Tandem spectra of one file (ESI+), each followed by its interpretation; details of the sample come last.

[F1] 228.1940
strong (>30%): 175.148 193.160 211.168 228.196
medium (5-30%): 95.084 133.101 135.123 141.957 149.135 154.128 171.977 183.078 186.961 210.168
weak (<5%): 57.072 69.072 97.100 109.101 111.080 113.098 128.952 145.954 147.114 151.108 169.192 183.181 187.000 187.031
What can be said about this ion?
Ion formula C13H26NO2+; adduct and structure open. Estimated probability 0.99. It comes off at 24.4 min.

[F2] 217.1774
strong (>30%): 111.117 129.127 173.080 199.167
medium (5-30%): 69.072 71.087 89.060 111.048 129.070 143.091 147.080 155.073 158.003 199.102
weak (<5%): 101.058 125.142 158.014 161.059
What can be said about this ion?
Peaks explained: 129.127 C8H17O+, 111.117 C8H15+, 71.087 C5H11+, 69.072 C5H9+. C12H25O3+; most likely C12H24O3 as [M+H]+. No structure assigned. Estimated probability 0.94. It comes off at 22.7 min.
Chance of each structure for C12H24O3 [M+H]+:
- CC(C)C(=O)OCC(C)(C)C(O)C(C)C 0.20
- 3-hydroxy-2,4,4-trimethylpentyl 2-methylpropanoate, CC(C)C(=O)OCC(C)C(O)C(C)(C)C 0.03
- Propanoic acid, 2-methyl-, 2-ethyl-3-hydroxyhexyl ester, CCCC(O)C(CC)COC(=O)C(C)C 0.03
- none of these 0.74

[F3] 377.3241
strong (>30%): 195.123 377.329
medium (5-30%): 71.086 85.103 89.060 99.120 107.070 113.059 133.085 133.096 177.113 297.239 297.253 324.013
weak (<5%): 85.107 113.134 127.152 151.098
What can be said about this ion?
Peaks explained: 195.123 C8H19O5+, 113.059 C6H9O2+, 107.070 C4H11O3+, 71.086 C5H11+. C21H45O5+; most likely C21H44O5 as [M+H]+. No structure assigned. Likely class: Organooxygen compounds. Estimated probability 0.94. It comes off at 22.2 min.
Chance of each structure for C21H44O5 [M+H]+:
- 2-[2-[2-(2-tridecoxyethoxy)ethoxy]ethoxy]ethanol, CCCCCCCCCCCCCOCCOCCOCCOCCO 0.43
- 2-[2-[2-[2-(11-methyldodecoxy)ethoxy]ethoxy]ethoxy]ethanol, CC(C)CCCCCCCCCCOCCOCCOCCOCCO 0.05
- none of these 0.52

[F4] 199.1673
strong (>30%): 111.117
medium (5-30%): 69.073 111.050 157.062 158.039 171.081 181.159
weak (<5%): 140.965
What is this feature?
Ion formula C12H23O2+; adduct and structure open. Estimated probability 0.92. It comes off at 22.5 min.

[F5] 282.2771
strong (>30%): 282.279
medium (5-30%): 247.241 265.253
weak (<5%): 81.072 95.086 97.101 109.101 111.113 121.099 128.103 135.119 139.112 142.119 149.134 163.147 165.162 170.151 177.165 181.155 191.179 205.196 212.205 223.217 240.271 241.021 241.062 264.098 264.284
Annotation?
Fragments: 265.253 C18H33O+, 247.241 C18H31+, 149.134 C11H17+. Ion formula C18H36NO+; adduct and structure open. Estimated probability 0.99. It comes off at 23.6 min.

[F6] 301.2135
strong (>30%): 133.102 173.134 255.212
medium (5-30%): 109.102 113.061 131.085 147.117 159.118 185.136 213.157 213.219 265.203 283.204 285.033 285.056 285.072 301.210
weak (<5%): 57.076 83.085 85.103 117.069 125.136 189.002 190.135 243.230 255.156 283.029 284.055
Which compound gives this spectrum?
Ion formula C20H29O2+; adduct and structure open. Likely class: Prenol lipids. Estimated probability 1.00. It comes off at 23.0 min.

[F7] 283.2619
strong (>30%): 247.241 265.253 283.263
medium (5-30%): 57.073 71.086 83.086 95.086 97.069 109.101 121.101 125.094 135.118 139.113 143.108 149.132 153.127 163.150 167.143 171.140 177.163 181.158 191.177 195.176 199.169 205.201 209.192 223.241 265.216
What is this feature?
Ion formula C18H35O2+; adduct and structure open. Estimated probability 1.00. It comes off at 24.7 min.

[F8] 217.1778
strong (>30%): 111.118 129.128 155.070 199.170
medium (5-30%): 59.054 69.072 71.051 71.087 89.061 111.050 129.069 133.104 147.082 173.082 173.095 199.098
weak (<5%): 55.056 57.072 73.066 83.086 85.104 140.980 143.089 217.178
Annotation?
C12H25O3+; most likely C12H24O3 as [M+H]+. No structure assigned. Estimated probability 0.94. It comes off at 22.5 min.
Chance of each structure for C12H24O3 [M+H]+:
- CC(C)C(=O)OCC(C)(C)C(O)C(C)C 0.20
- 3-hydroxy-2,4,4-trimethylpentyl 2-methylpropanoate, CC(C)C(=O)OCC(C)C(O)C(C)(C)C 0.03
- Propanoic acid, 2-methyl-, 2-ethyl-3-hydroxyhexyl ester, CCCC(O)C(CC)COC(=O)C(C)C 0.03
- none of these 0.74

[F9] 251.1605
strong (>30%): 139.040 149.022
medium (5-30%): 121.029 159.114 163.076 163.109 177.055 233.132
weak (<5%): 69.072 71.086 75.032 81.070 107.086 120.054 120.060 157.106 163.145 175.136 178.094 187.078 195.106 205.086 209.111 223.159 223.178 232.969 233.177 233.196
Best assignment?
Assigned ions: 163.076 C10H11O2+, 139.040 C7H7O3+, 121.029 C7H5O2+. C15H23O3+; most likely C15H22O3 as [M+H]+. No structure assigned. Likely class: Benzene and substituted derivatives. Estimated probability 0.96. It comes off at 22.6 min.
Chance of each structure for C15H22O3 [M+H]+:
- 2-Ethylhexyl salicylate, CCCCC(CC)COC(=O)c1ccccc1O 0.30
- Octylparaben, CCCCCCCCOC(=O)c1ccc(O)cc1 0.25
- 2-Ethylhexylparaben, CCCCC(CC)COC(=O)c1ccc(O)cc1 0.07
- 6-methylheptyl 4-hydroxybenzoate, CC(C)CCCCCOC(=O)c1ccc(O)cc1 0.03
- none of these 0.35

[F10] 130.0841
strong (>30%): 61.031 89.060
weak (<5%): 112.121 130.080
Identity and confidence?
Ion formula C6H12NO2+; adduct and structure open. Estimated probability 1.00. It comes off at 22.4 min.

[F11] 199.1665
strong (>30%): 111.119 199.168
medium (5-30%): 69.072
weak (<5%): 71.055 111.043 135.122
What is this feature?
Fragments: 111.119 C8H15+, 69.072 C5H9+. Ion formula C12H23O2+; adduct and structure open. Estimated probability 0.92. It comes off at 22.5 min.

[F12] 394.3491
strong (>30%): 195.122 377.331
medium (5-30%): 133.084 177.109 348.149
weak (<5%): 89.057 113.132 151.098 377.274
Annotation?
C21H48NO5+; most likely C21H44O5 as [M+NH4]+. No structure assigned. Likely class: Organooxygen compounds. Estimated probability 0.93. It comes off at 22.2 min.
Chance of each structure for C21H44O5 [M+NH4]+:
- 2-[2-[2-(2-tridecoxyethoxy)ethoxy]ethoxy]ethanol, CCCCCCCCCCCCCOCCOCCOCCOCCO 0.22
- 2-[2-[2-[2-(11-methyldodecoxy)ethoxy]ethoxy]ethoxy]ethanol, CC(C)CCCCCCCCCCOCCOCCOCCOCCO 0.03
- none of these 0.75

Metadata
Instrument: TripleTOF 5600
Run details: treatment: 1 M NaCl (optimal); run type: medium control; material: culture medium; method: TripleTOF 5600+ positive, Phenyl-Hexyl nanoLC
Dataset: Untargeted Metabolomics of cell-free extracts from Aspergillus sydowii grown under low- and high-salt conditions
